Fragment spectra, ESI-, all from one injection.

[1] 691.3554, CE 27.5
[293.212,"1000"[C18H29O3-]  415.146,"271"[C15H27O13-]  397.135,"264"[C15H25O12-]  59.014,"180"[C2H3O2-]  71.014,"177"[C3H3O2-]  211.134,"134"[C12H19O3-]  101.024,"106"[C4H5O3-]  89.024,"103"[C3H5O3-]  294.216,"101"  195.139,"78"[C12H19O2-]  209.118,"71"[C12H17O3-]  171.103,"54"[C9H15O3-]  223.134,"54"[C13H19O3-]  113.024,"46"[C5H5O3-]  655.295,"45"  125.024,"41"[C6H5O3-]  275.201,"39"  182.022,"35"]
Annotation: Tentative composition C33H55O15-. Estimated probability 0.80.

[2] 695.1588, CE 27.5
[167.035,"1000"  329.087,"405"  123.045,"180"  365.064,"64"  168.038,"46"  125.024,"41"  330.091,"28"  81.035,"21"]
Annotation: Not annotated.

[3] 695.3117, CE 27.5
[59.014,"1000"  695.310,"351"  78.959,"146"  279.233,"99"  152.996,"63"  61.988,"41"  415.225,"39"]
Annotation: No annotation.

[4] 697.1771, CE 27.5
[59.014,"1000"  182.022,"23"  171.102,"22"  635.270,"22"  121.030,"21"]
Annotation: No confident match or formula.

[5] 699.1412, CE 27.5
[609.146,"1000"[C27H29O16-]  300.027,"765"[C15H8O7-•]  271.025,"391"  301.034,"231"  255.030,"173"  610.149,"139"  151.004,"77"  88.988,"70"[C2HO4-]  243.030,"56"[C13H7O5-]  345.083,"48"[C14H17O10-]  182.022,"43"  183.030,"34"  178.998,"32"  272.029,"28"  233.045,"24"  60.993,"22"]
Annotation: Likely formula C28H30O18 ([M+HCOO]-, ion C29H31O20-). Estimated probability 0.92.

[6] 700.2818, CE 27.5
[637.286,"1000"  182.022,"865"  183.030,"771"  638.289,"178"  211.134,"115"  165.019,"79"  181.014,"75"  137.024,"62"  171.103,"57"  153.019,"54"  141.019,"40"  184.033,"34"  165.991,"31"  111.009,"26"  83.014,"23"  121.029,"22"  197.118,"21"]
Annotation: No annotation.

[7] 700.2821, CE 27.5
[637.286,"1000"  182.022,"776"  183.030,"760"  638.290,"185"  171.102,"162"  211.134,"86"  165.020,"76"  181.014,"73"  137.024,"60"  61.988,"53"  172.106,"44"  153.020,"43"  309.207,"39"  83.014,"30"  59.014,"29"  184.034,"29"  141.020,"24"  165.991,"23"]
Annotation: Unassigned.

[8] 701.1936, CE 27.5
[125.024,"1000"[C6H5O3-]  371.098,"580"[C16H19O10-]  167.035,"207"[C8H7O4-]  209.045,"168"[C10H9O5-]  149.024,"116"[C8H5O3-]  102.986,"65"  83.014,"64"[C4H3O2-]  233.045,"63"[C12H9O5-]  57.035,"45"[C3H5O-]  372.102,"44"  119.050,"35"  123.045,"33"  191.035,"32"  139.040,"30"  59.014,"26"  126.028,"25"  151.004,"24"]
Annotation: Tentative composition C30H37O19-. Estimated probability 0.83.

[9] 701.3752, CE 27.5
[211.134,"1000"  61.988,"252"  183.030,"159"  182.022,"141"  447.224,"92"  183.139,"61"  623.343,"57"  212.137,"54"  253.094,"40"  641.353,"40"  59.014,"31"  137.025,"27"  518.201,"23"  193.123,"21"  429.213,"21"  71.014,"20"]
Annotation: Unknown.

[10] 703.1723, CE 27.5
[357.082,"1000"[C15H17O10-]  345.082,"979"[C14H17O10-]  182.022,"601"[C8H6O5-•]  183.030,"585"[C8H7O5-]  194.022,"271"[C9H6O5-•]  138.032,"185"[C7H6O3-•]  195.030,"106"[C9H7O5-]  167.035,"104"[C8H7O4-]  166.027,"82"  170.022,"78"  346.086,"70"  703.171,"70"[precursor]  358.086,"68"  137.024,"55"[C7H5O3-]  165.019,"54"[C8H5O4-]  153.020,"38"  141.019,"32"  181.014,"31"]
Annotation: Tentative composition C29H35O20-. Estimated probability 0.57.

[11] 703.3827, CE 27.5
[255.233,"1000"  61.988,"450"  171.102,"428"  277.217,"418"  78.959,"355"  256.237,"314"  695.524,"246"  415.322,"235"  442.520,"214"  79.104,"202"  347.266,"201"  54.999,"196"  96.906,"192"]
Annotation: Unknown.

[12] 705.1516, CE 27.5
[359.062,"1000"[C14H15O11-]  168.006,"258"[C7H4O5-•]  196.001,"200"  197.009,"182"[C8H5O6-]  83.014,"116"[C4H3O2-]  139.004,"106"  169.014,"100"[C7H5O5-]  182.022,"70"  360.065,"64"  371.061,"62"[C15H15O11-]  183.030,"55"[C8H7O5-]  345.081,"42"  141.019,"36"  166.998,"36"  208.001,"34"  161.024,"33"  687.136,"31"  153.019,"29"]
Annotation: Tentative composition C28H33O21-. Estimated probability 0.80.

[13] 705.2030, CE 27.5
[431.098,"1000"[C21H19O10-]  285.040,"679"[C15H9O6-]  284.032,"501"[C15H8O6-•]  255.030,"400"  227.035,"252"[C13H7O4-]  432.101,"123"  286.044,"58"  229.050,"56"  256.036,"53"  257.046,"40"[C14H9O5-]  175.025,"34"]
Annotation: Likely formula C33H38O17 ([M-H]-, ion C33H37O17-). Class: Flavonoids. Estimated probability 0.91.

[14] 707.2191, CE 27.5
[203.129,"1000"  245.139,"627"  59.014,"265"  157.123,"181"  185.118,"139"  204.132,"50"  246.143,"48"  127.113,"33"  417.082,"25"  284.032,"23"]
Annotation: No confident match or formula.

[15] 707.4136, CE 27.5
[211.134,"1000"[C12H19O3-]  471.200,"584"[C19H36O11P-]  152.996,"371"[C3H6O5P-]  78.959,"330"[O3P-]  707.414,"276"[precursor]  253.217,"178"[C16H29O2-]  183.139,"95"[C11H19O2-]  212.137,"71"  472.204,"57"  439.173,"50"[C18H32O10P-]  171.006,"36"  227.032,"30"  96.970,"27"  193.124,"24"  675.390,"21"]
Annotation: Likely formula C35H65O12P ([M-H]-, ion C35H64O12P-). Class: Glycerophospholipids. Estimated probability 0.97.

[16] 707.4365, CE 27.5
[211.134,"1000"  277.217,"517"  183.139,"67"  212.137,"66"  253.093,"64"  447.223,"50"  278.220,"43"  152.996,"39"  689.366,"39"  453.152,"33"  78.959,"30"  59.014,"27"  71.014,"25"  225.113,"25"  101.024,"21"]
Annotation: Unknown.

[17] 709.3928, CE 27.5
[709.396,"1000"[precursor]  209.118,"535"[C12H17O3-]  201.113,"450"[C10H17O4-]  152.996,"431"[C3H6O5P-]  473.179,"380"[C18H34O12P-]  78.959,"311"[O3P-]  277.217,"131"[C18H29O2-]  169.123,"113"[C10H17O2-]  455.168,"102"[C18H32O11P-]  253.217,"89"[C16H29O2-]  61.988,"78"  691.384,"76"[C34H60O12P-]  171.006,"58"[C3H8O6P-]  227.129,"58"[C12H19O4-]  227.032,"38"[C6H12O7P-]  127.113,"33"[C8H15O-]  151.113,"32"[C10H15O-]  210.122,"32"]
Annotation: Composition C34H62O13P-; not identified further. Estimated probability 0.99.

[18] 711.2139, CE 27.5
[145.029,"1000"[C9H5O2-]  325.092,"471"[C15H17O8-]  117.035,"162"[C8H5O-]  163.040,"140"[C9H7O3-]  119.050,"124"[C8H7O-]  327.087,"77"[C18H15O6-]  187.040,"68"[C11H7O3-]  211.076,"67"[C14H11O2-]  223.076,"62"[C15H11O2-]  283.097,"52"[C17H15O4-]  59.014,"49"[C2H3O2-]  146.033,"48"  237.092,"45"[C16H13O2-]  326.096,"45"  265.068,"43"  89.024,"41"[C3H5O3-]  161.061,"35"  489.141,"33"]
Annotation: Composition C32H39O18-; not identified further. Estimated probability 0.99.

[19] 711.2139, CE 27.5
[145.029,"1000"[C9H5O2-]  325.092,"471"[C15H17O8-]  117.035,"162"[C8H5O-]  163.040,"140"[C9H7O3-]  119.050,"124"[C8H7O-]  327.087,"77"[C18H15O6-]  187.040,"68"[C11H7O3-]  211.076,"67"[C14H11O2-]  223.076,"62"[C15H11O2-]  283.097,"52"[C17H15O4-]  59.014,"49"[C2H3O2-]  146.033,"48"  237.092,"45"[C16H13O2-]  326.096,"45"  265.068,"43"  89.024,"41"[C3H5O3-]  161.061,"35"  489.141,"33"]
Annotation: Composition C32H39O18-; not identified further. Estimated probability 0.99.

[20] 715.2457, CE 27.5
[539.213,"1000"[C26H35O12-]  183.030,"905"[C8H7O5-]  182.022,"887"[C8H6O5-•]  175.025,"237"[C6H7O6-]  540.216,"159"  115.004,"157"[C4H3O4-]  597.218,"134"[C28H37O14-]  87.009,"111"[C3H3O3-]  615.228,"92"[C28H39O15-]  181.014,"91"[C8H5O5-]  165.019,"81"[C8H5O4-]  153.019,"72"[C7H5O4-]  137.024,"67"[C7H5O3-]  141.019,"66"[C6H5O4-]  655.222,"58"  71.014,"55"[C3H3O2-]  111.009,"53"[C5H3O3-]  139.004,"53"]
Annotation: Composition C32H43O18-; not identified further. Estimated probability 0.99.

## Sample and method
Study organism: Pleuropterus multiflorus
MS platform: Q Exactive
Title: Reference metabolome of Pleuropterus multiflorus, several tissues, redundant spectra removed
